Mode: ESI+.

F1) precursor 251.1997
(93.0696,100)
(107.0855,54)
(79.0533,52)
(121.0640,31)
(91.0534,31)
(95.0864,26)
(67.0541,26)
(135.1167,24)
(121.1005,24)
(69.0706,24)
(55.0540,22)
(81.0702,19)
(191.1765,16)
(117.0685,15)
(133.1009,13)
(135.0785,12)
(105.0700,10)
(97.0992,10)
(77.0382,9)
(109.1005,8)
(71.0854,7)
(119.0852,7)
The ion is C16H27O2+. Class: Fatty Acyls. Confidence 1.00.

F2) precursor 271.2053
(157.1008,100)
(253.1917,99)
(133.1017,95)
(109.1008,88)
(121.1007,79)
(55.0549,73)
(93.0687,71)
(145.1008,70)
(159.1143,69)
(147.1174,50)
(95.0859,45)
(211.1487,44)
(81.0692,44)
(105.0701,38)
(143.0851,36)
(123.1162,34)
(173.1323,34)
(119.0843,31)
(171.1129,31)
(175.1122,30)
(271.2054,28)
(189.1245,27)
The ion is C19H27O+. Class: Steroids and steroid derivatives. Confidence 1.00.

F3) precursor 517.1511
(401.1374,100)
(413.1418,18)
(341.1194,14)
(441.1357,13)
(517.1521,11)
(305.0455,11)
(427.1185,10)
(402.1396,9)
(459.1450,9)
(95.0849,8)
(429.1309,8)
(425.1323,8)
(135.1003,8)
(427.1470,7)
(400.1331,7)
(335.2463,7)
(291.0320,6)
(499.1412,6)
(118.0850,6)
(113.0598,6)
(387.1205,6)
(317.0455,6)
Unassigned.

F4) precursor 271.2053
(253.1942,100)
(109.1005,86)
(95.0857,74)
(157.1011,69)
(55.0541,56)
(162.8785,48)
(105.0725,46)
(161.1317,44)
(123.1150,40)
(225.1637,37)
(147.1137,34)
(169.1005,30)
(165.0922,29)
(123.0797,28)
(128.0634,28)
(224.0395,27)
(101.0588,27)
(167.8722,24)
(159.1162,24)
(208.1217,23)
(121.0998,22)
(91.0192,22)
The ion is C19H27O+. Confidence 0.98.

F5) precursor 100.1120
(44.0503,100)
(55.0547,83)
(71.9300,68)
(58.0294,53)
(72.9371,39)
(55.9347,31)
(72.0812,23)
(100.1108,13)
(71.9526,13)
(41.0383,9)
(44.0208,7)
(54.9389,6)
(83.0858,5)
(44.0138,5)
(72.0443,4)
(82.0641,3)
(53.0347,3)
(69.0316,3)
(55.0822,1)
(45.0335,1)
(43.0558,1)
Ion C6H14N+, likely [M+H]+ of C6H13N; structure open. Confidence 0.97.
Candidates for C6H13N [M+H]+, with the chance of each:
- 0.23 CC1CCCCN1
- 0.06 4-Methylpiperidine, CC1CCNCC1
- 0.05 Hexamethyleneimine, C1CCCNCC1
- 0.05 Cyclohexylamine, NC1CCCCC1
- 0.61 none of these

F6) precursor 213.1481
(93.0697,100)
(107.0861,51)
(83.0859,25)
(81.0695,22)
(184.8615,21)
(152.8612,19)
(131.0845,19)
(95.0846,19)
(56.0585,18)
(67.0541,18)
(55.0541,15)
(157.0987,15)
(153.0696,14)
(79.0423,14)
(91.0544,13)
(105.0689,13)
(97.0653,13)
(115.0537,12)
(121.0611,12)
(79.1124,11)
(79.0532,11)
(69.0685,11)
The ion is C12H21O3+. Confidence 0.97.

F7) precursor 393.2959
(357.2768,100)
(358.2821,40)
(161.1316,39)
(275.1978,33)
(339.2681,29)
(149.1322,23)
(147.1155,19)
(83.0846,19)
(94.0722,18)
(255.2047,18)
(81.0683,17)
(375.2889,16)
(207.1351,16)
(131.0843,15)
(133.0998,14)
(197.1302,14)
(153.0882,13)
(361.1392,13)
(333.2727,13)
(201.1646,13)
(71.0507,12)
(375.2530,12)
Unknown.

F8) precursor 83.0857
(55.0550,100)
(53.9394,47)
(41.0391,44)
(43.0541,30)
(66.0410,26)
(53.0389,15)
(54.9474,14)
The ion is C6H11+. Confidence 0.94.

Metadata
Source: Homo sapiens
MS platform: 6545 Q-TOF LC/MS
Data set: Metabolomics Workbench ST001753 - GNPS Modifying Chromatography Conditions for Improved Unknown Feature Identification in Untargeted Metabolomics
